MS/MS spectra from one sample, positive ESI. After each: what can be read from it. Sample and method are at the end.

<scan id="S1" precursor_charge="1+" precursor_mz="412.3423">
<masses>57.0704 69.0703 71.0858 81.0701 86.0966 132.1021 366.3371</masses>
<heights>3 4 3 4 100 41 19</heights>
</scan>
Level 3: related to the [M+H]+ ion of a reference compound, CCCCCCCCCCCCCCC(=O)NC(CC(C)C)C(=O)O, with +C3H4O (+56.0262 Da). 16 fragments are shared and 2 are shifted. Formula C24H45NO4, [M+H]+. RT = 4.9 min.
Peaks: 366.3371 C23H44NO2+ (loss of CH2O2); 132.1021 C6H14NO2+; 86.0966 C5H12N+; 81.0701 C6H9+; 71.0858 C5H11+; 69.0703 C5H9+; 57.0704 C4H9+

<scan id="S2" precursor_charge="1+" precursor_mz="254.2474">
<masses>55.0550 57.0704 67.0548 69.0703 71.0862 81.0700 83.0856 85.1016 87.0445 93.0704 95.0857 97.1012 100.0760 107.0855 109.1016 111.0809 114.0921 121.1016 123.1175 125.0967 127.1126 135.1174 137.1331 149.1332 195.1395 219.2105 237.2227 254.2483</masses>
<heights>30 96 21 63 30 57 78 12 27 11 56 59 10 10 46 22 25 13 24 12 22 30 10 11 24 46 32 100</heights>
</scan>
Composition C16H32NO+; not identified further. Estimated probability 1.00. RT = 4.9 min.
Peaks: 254.2483 C16H32NO+ (precursor); 219.2105 C16H27+ (loss of H2O + NH3); 137.1331 C10H17+ (loss of C6H15NO); 135.1174 C10H15+ (loss of C6H17NO); 127.1126 C8H15O+ (loss of C8H17N); 125.0967 C8H13O+ (loss of C8H19N); 123.1175 C9H15+ (loss of C7H17NO); 121.1016 C9H13+ (loss of C7H19NO); 114.0921 C6H12NO+ (loss of C10H20); 111.0809 C7H11O+ (loss of C9H21N); 109.1016 C8H13+ (loss of C8H19NO); 107.0855 C8H11+ (loss of C8H21NO); 100.0760 C5H10NO+ (loss of C11H22); 97.1012 C7H13+ (loss of C9H19NO); 95.0857 C7H11+ (loss of C9H21NO); 93.0704 C7H9+ (loss of C9H23NO); 85.1016 C6H13+ (loss of C10H19NO); 83.0856 C6H11+ (loss of C10H21NO); 81.0700 C6H9+ (loss of C10H23NO); 71.0862 C5H11+ (loss of C11H21NO); 69.0703 C5H9+ (loss of C11H23NO); 67.0548 C5H7+ (loss of C11H25NO); 57.0704 C4H9+ (loss of C12H23NO); 55.0550 C4H7+ (loss of C12H25NO)

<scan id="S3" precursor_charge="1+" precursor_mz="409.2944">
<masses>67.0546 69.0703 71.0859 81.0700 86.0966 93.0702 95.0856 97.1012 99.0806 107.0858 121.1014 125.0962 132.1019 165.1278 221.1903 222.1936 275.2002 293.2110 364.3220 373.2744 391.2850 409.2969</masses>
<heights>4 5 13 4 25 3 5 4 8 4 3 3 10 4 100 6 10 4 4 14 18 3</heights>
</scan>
The ion is best explained as C24H41O5+. RT = 4.8 min.
Peaks: 409.2969 C24H41O5+ (precursor); 391.2850 C24H39O4+ (loss of H2O); 373.2744 C24H37O3+ (loss of 2 H2O); 293.2110 C18H29O3+ (loss of C6H12O2); 275.2002 C18H27O2+ (loss of C6H14O3); 221.1903 C15H25O+ (loss of C9H16O4); 165.1278 C11H17O+; 99.0806 C6H11O+; 95.0856 C7H11+; 81.0700 C6H9+; 71.0859 C5H11+; 69.0703 C5H9+

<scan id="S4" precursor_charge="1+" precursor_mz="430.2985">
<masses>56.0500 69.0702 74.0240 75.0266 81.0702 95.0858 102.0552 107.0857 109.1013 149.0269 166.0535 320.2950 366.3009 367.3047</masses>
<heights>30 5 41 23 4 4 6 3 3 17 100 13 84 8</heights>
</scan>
C23H44NO4S+; most likely C23H43NO4S as [M+H]+. No structure assigned. Likely class: Carboxylic acids and derivatives. Estimated probability 0.99. RT = 4.8 min.
Peaks: 366.3009 C22H40NO3+ (loss of CH4OS); 320.2950 C21H38NO+ (loss of C2H6O3S); 166.0535 C5H12NO3S+; 149.0269 C5H9O3S+; 102.0552 C4H8NO2+; 95.0858 C7H11+; 81.0702 C6H9+; 75.0266 C3H7S+; 74.0240 C2H4NO2+; 69.0702 C5H9+; 56.0500 C3H6N+

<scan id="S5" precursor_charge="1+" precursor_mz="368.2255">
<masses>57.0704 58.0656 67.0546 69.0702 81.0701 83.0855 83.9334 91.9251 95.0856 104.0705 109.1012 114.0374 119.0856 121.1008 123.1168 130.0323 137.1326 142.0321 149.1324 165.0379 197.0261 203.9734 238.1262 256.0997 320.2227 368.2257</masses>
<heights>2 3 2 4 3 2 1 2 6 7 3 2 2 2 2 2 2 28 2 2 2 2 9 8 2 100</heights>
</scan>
Tentative composition C20H34NO3S+. Estimated probability 0.81. RT = 5.1 min.
Peaks: 368.2257 C20H34NO3S+ (precursor); 320.2227 C19H30NO3+ (loss of CH4S); 256.0997 C12H18NO3S+ (loss of C8H16); 238.1262 C13H20NOS+ (loss of C7H14O2); 165.0379 C9H9OS+; 149.1324 C11H17+; 142.0321 C6H8NOS+; 137.1326 C10H17+; 130.0323 C5H8NOS+; 123.1168 C9H15+; 121.1008 C9H13+; 119.0856 C9H11+; 114.0374 C5H8NS+; 109.1012 C8H13+; 104.0705 C4H10NO2+; 95.0856 C7H11+; 83.0855 C6H11+; 81.0701 C6H9+; 69.0702 C5H9+; 67.0546 C5H7+; 58.0656 C3H8N+; 57.0704 C4H9+

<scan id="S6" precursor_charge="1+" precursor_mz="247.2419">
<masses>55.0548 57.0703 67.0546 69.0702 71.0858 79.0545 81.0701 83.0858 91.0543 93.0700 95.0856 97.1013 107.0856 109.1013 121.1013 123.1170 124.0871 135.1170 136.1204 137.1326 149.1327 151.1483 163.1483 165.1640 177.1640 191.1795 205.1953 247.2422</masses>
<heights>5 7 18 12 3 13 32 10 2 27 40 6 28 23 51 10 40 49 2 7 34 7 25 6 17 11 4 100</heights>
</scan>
Composition C18H31+; not identified further. Estimated probability 1.00. RT = 4.8 min.
Peaks: 247.2422 C18H31+ (precursor); 205.1953 C15H25+ (loss of C3H6); 191.1795 C14H23+ (loss of C4H8); 177.1640 C13H21+ (loss of C5H10); 165.1640 C12H21+ (loss of C6H10); 163.1483 C12H19+ (loss of C6H12); 151.1483 C11H19+ (loss of C7H12); 149.1327 C11H17+ (loss of C7H14); 137.1326 C10H17+ (loss of C8H14); 135.1170 C10H15+ (loss of C8H16); 123.1170 C9H15+ (loss of C9H16); 121.1013 C9H13+ (loss of C9H18); 109.1013 C8H13+ (loss of C10H18); 107.0856 C8H11+ (loss of C10H20); 97.1013 C7H13+ (loss of C11H18); 95.0856 C7H11+ (loss of C11H20); 93.0700 C7H9+ (loss of C11H22); 91.0543 C7H7+ (loss of C11H24); 83.0858 C6H11+ (loss of C12H20); 81.0701 C6H9+ (loss of C12H22); 79.0545 C6H7+ (loss of C12H24); 71.0858 C5H11+ (loss of C13H20); 69.0702 C5H9+ (loss of C13H22); 67.0546 C5H7+ (loss of C13H24); 57.0703 C4H9+ (loss of C14H22); 55.0548 C4H7+ (loss of C14H24)

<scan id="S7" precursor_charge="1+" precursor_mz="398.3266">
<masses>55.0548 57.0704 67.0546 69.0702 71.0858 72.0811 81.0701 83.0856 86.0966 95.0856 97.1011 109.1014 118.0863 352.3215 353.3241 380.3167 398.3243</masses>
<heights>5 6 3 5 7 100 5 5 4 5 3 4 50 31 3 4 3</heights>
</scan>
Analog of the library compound (CCCCCCCCCCCCCC(=O)NC(CCC)C(=O)O); mass difference +70.0419, +C4H6O. (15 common, 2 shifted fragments) That gives C23H43NO4 ([M+H]+). The formula is firmer than the structure. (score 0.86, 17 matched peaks). RT = 4.8 min.
Peaks: 398.3243 C23H44NO4+ (precursor); 380.3167 C23H42NO3+ (loss of H2O); 352.3215 C22H42NO2+ (loss of CH2O2); 118.0863 C5H12NO2+; 109.1014 C8H13+; 97.1011 C7H13+; 95.0856 C7H11+; 86.0966 C5H12N+; 83.0856 C6H11+; 81.0701 C6H9+; 72.0811 C4H10N+; 71.0858 C5H11+; 69.0702 C5H9+; 67.0546 C5H7+; 57.0704 C4H9+; 55.0548 C4H7+

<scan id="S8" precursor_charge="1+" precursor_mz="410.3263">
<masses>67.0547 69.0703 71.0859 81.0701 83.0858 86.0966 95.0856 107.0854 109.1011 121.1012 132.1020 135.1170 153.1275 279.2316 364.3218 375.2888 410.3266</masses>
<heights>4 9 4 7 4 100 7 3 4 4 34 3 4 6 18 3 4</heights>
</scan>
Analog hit: FA 16:2 amide of leucine | [M+H]+ | delta +44.0262 | +C2H4O. (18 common, 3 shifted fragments) Likely C24H43NO4, observed as [M+H]+. The link is tentative. RT = 4.8 min.
Peaks: 410.3266 C24H44NO4+ (precursor); 364.3218 C23H42NO2+ (loss of CH2O2); 279.2316 C18H31O2+ (loss of C6H13NO2); 153.1275 C10H17O+; 135.1170 C10H15+; 132.1020 C6H14NO2+; 121.1012 C9H13+; 109.1011 C8H13+; 107.0854 C8H11+; 95.0856 C7H11+; 86.0966 C5H12N+; 83.0858 C6H11+; 81.0701 C6H9+; 71.0859 C5H11+; 69.0703 C5H9+; 67.0547 C5H7+

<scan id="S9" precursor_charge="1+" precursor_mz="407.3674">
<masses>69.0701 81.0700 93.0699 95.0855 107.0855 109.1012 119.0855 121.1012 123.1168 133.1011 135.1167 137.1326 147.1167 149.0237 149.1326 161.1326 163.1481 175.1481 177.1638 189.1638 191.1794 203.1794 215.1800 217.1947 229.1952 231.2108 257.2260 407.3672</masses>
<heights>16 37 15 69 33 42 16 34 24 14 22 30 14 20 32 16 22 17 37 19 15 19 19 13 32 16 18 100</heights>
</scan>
Composition C30H47+; not identified further. Estimated probability 0.97. RT = 5.1 min.
Peaks: 407.3672 C30H47+ (precursor); 257.2260 C19H29+ (loss of C11H18); 231.2108 C17H27+ (loss of C13H20); 229.1952 C17H25+ (loss of C13H22); 217.1947 C16H25+ (loss of C14H22); 215.1800 C16H23+ (loss of C14H24); 203.1794 C15H23+; 191.1794 C14H23+; 189.1638 C14H21+; 177.1638 C13H21+; 175.1481 C13H19+; 163.1481 C12H19+; 161.1326 C12H17+; 149.1326 C11H17+; 147.1167 C11H15+; 137.1326 C10H17+; 135.1167 C10H15+; 133.1011 C10H13+; 123.1168 C9H15+; 121.1012 C9H13+; 119.0855 C9H11+; 109.1012 C8H13+; 107.0855 C8H11+; 95.0855 C7H11+; 93.0699 C7H9+; 81.0700 C6H9+; 69.0701 C5H9+

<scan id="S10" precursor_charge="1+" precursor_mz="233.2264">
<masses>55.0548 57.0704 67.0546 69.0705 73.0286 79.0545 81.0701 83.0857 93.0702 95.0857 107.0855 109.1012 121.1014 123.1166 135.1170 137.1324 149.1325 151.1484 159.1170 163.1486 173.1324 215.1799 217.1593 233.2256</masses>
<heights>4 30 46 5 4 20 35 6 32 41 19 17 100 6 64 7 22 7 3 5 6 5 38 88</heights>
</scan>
Composition C17H29+; not identified further. Estimated probability 1.00. RT = 4.8 min.
Structure candidates for C17H30O [M+H-H2O]+, most likely first: heptadeca-7,9,12-trien-6-ol, CCCCC=CCC=CC=CC(O)CCCCC 0.11; C=CCCCCCC(O)C=CC=CCCCCC (in silico) 0.04; none of these 0.85
Peaks: 233.2256 C17H29+ (precursor); 163.1486 C12H19+ (loss of C5H10); 151.1484 C11H19+ (loss of C6H10); 149.1325 C11H17+ (loss of C6H12); 137.1324 C10H17+ (loss of C7H12); 135.1170 C10H15+ (loss of C7H14); 123.1166 C9H15+ (loss of C8H14); 121.1014 C9H13+ (loss of C8H16); 109.1012 C8H13+ (loss of C9H16); 107.0855 C8H11+ (loss of C9H18); 95.0857 C7H11+ (loss of C10H18); 93.0702 C7H9+ (loss of C10H20); 83.0857 C6H11+ (loss of C11H18); 81.0701 C6H9+ (loss of C11H20); 79.0545 C6H7+ (loss of C11H22); 69.0705 C5H9+ (loss of C12H20); 67.0546 C5H7+ (loss of C12H22); 57.0704 C4H9+ (loss of C13H20); 55.0548 C4H7+ (loss of C13H22)

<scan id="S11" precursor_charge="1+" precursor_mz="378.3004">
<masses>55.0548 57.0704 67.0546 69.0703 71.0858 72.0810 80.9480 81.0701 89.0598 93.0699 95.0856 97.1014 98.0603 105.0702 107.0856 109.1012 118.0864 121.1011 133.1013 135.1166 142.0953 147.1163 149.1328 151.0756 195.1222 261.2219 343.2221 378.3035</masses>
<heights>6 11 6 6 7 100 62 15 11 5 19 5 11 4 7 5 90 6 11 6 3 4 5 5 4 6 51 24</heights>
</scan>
Composition C23H40NO3+; not identified further. Estimated probability 1.00. RT = 5.0 min.
Peaks: 378.3035 C23H40NO3+ (precursor); 261.2219 C18H29O+ (loss of C5H11NO2); 151.0756 C9H11O2+; 149.1328 C11H17+; 135.1166 C10H15+; 133.1013 C10H13+; 121.1011 C9H13+; 118.0864 C5H12NO2+; 109.1012 C8H13+; 107.0856 C8H11+; 98.0603 C5H8NO+; 97.1014 C7H13+; 95.0856 C7H11+; 93.0699 C7H9+; 81.0701 C6H9+; 72.0810 C4H10N+; 71.0858 C5H11+; 69.0703 C5H9+; 67.0546 C5H7+; 57.0704 C4H9+; 55.0548 C4H7+

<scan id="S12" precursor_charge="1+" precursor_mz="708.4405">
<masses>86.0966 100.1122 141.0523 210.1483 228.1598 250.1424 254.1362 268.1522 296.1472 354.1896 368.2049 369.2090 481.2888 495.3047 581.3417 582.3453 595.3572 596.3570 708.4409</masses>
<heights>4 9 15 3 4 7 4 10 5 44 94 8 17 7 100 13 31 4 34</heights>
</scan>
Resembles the [M+Na]+ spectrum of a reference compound (CCC(C)C1C(=O)OC(C(C)C)C(=O)N(C)C(C(C)C)C(=O)OC(C(C)C)C(=O)N(C)C(C(C)C)C(=O)OC(CC(C)C)C(=O)N1C, m/z 690.4300); the precursor differs by +H2O. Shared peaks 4, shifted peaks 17. That gives C35H63N3NaO10+. The scaffold is a hypothesis. RT = 4.7 min.
Peaks: 708.4409 C35H63N3NaO10+ (precursor); 268.1522 C12H23NNaO4+; 254.1362 C11H21NNaO4+; 250.1424 C12H21NNaO3+; 228.1598 C12H22NO3+; 210.1483 C12H20NO2+; 141.0523 C5H10NaO3+; 100.1122 C6H14N+; 86.0966 C5H12N+

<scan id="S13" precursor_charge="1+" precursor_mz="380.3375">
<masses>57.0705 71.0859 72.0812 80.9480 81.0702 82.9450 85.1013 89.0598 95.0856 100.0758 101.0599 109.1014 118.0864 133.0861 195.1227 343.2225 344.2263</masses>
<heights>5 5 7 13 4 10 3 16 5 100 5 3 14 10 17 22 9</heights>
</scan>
Composition C20H46NO5+; not identified further. Estimated probability 0.95. RT = 4.9 min.
Peaks: 195.1227 C8H19O5+ (loss of C12H27N); 101.0599 C5H9O2+; 95.0856 C7H11+; 81.0702 C6H9+; 71.0859 C5H11+; 57.0705 C4H9+

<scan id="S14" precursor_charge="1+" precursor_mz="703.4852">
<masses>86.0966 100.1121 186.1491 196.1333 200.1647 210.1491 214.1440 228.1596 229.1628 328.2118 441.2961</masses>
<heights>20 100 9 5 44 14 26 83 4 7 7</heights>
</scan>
Level 3: related to the [M+NH4]+ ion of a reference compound, CCC(C)C1C(=O)OC(C(C)C)C(=O)N(C)C(C(C)C)C(=O)OC(C(C)C)C(=O)N(C)C(C(C)C)C(=O)OC(CC(C)C)C(=O)N1C, with +H2O (+18.0106 Da). (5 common, 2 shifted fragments) That gives C35H67N4O10+. The scaffold is a hypothesis. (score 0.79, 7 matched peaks). RT = 4.7 min.
Peaks: 441.2961 C23H41N2O6+; 328.2118 C17H30NO5+; 228.1596 C12H22NO3+; 214.1440 C11H20NO3+; 210.1491 C12H20NO2+; 200.1647 C11H22NO2+; 196.1333 C11H18NO2+; 186.1491 C10H20NO2+; 100.1121 C6H14N+; 86.0966 C5H12N+

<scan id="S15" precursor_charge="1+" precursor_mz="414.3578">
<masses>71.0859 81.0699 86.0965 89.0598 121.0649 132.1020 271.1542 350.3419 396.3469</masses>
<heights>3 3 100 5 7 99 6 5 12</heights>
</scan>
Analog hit: 3-hydroxyhexadecanoyl leucine | CCCCCCCCCCCCCC(O)CC(=O)NC(CC(C)C)C(=O)O | [M+H]+ | delta +28.0313 | +C2H4. (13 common, 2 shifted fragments) Formula C24H47NO4, [M+H]+. Probably C2H4 more (chain two carbons longer, or two methyls); the site is not known. RT = 4.9 min.
Peaks: 396.3469 C24H46NO3+ (loss of H2O); 350.3419 C23H44NO+ (loss of CH2O2 + H2O); 132.1020 C6H14NO2+; 86.0965 C5H12N+; 81.0699 C6H9+; 71.0859 C5H11+

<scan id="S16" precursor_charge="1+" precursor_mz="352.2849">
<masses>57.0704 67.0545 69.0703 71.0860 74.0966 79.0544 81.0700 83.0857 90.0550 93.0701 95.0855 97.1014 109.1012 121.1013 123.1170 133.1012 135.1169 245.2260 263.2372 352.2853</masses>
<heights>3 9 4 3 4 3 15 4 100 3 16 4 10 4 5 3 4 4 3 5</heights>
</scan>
FA 18:2 amide of alanine, C21H37NO3, [M+H]+ (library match). RT = 5.0 min.
Peaks: 352.2853 C21H38NO3+ (precursor); 263.2372 C18H31O+ (loss of C3H7NO2); 245.2260 C18H29+ (loss of C3H9NO3); 135.1169 C10H15+; 133.1012 C10H13+; 123.1170 C9H15+; 121.1013 C9H13+; 109.1012 C8H13+; 97.1014 C7H13+; 95.0855 C7H11+; 93.0701 C7H9+; 90.0550 C3H8NO2+; 83.0857 C6H11+; 81.0700 C6H9+; 79.0544 C6H7+; 71.0860 C5H11+; 69.0703 C5H9+; 67.0545 C5H7+; 57.0704 C4H9+

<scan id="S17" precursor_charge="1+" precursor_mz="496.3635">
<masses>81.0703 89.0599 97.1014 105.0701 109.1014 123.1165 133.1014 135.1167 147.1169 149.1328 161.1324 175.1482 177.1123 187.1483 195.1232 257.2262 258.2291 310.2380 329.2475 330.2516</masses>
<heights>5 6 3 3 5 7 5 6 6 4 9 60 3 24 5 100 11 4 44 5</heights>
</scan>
C28H50NO6+; most likely C28H46O6 as [M+NH4]+. No structure assigned. Estimated probability 0.90. RT = 5.2 min.
Structure candidates for C28H46O6 [M+NH4]+, most likely first: CC(C)C1=CC2=CCC3C(C)(C(=O)OCCOCCOCCOCCO)CCCC3(C)C2CC1 (in silico) 0.07; C=CC1(C)CCC2C(=CCC3C(C)(C(=O)OCCOCCOCCOCCO)CCCC23C)C1 (in silico) 0.06; none of these 0.87
Peaks: 310.2380 C18H32NO3+ (loss of C10H18O3); 257.2262 C19H29+; 195.1232 C8H19O5+; 187.1483 C14H19+; 175.1482 C13H19+; 161.1324 C12H17+; 149.1328 C11H17+; 147.1169 C11H15+; 135.1167 C10H15+; 133.1014 C10H13+; 123.1165 C9H15+; 109.1014 C8H13+; 81.0703 C6H9+

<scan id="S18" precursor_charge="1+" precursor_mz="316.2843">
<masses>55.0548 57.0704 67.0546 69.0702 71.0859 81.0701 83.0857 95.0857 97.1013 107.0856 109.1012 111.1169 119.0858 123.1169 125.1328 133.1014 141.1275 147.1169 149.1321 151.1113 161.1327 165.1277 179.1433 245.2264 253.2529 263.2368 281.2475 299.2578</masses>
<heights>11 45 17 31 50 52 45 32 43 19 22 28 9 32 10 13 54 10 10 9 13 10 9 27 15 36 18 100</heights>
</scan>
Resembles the [M+NH4]+ spectrum of Neodihydroprotolichesterinic acid (CC1C(=O)OC(CCCCCCCCCC(C)(C)C)C1C(=O)O, m/z 344.2795); the precursor differs by -CO. (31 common, 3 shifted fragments) So [M+NH4]+ of C18H34O3. The link is tentative. RT = 4.9 min.
Peaks: 299.2578 C18H35O3+ (loss of NH3); 281.2475 C18H33O2+ (loss of H2O + NH3); 263.2368 C18H31O+ (loss of 2 H2O + NH3); 253.2529 C17H33O+ (loss of CH5NO2); 245.2264 C18H29+ (loss of H9NO3); 161.1327 C12H17+ (loss of C6H21NO3); 151.1113 C10H15O+ (loss of C8H23NO2); 149.1321 C11H17+ (loss of C7H21NO3); 147.1169 C11H15+ (loss of C7H23NO3); 133.1014 C10H13+ (loss of C8H25NO3); 123.1169 C9H15+ (loss of C9H23NO3); 119.0858 C9H11+ (loss of C9H27NO3); 111.1169 C8H15+; 109.1012 C8H13+; 107.0856 C8H11+; 97.1013 C7H13+; 95.0857 C7H11+; 83.0857 C6H11+; 81.0701 C6H9+; 71.0859 C5H11+; 69.0702 C5H9+; 67.0546 C5H7+; 57.0704 C4H9+; 55.0548 C4H7+

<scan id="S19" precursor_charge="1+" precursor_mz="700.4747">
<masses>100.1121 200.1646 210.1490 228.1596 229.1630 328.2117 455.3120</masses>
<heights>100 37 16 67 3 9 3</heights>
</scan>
C36H66N3O10+; most likely C36H65N3O10 as [M+H]+. No structure assigned. Estimated probability 0.91. RT = 4.9 min.
Peaks: 328.2117 C17H30NO5+; 228.1596 C12H22NO3+; 210.1490 C12H20NO2+; 200.1646 C11H22NO2+; 100.1121 C6H14N+

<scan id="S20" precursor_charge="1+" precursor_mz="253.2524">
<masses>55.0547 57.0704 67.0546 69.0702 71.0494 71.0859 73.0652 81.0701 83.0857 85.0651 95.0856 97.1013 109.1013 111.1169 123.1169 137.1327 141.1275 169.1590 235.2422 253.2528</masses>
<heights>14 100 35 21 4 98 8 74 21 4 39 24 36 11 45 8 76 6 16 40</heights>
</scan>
Composition C17H33O+; not identified further. Likely class: Fatty Acyls. Estimated probability 1.00. RT = 4.9 min.
Peaks: 253.2528 C17H33O+ (precursor); 235.2422 C17H31+ (loss of H2O); 169.1590 C11H21O+ (loss of C6H12); 141.1275 C9H17O+ (loss of C8H16); 137.1327 C10H17+ (loss of C7H16O); 123.1169 C9H15+ (loss of C8H18O); 111.1169 C8H15+ (loss of C9H18O); 109.1013 C8H13+ (loss of C9H20O); 97.1013 C7H13+ (loss of C10H20O); 95.0856 C7H11+ (loss of C10H22O); 83.0857 C6H11+ (loss of C11H22O); 81.0701 C6H9+ (loss of C11H24O); 73.0652 C4H9O+ (loss of C13H24); 71.0859 C5H11+ (loss of C12H22O); 71.0494 C4H7O+ (loss of C13H26); 69.0702 C5H9+ (loss of C12H24O); 67.0546 C5H7+ (loss of C12H26O); 57.0704 C4H9+ (loss of C13H24O); 55.0547 C4H7+ (loss of C13H26O)

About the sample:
Source given for the study: environmental samples
MS platform: Q Exactive
Preparation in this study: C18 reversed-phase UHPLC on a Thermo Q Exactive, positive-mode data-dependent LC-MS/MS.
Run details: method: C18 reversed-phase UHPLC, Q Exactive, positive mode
Title: EMP 500 Metabolomics
Accession: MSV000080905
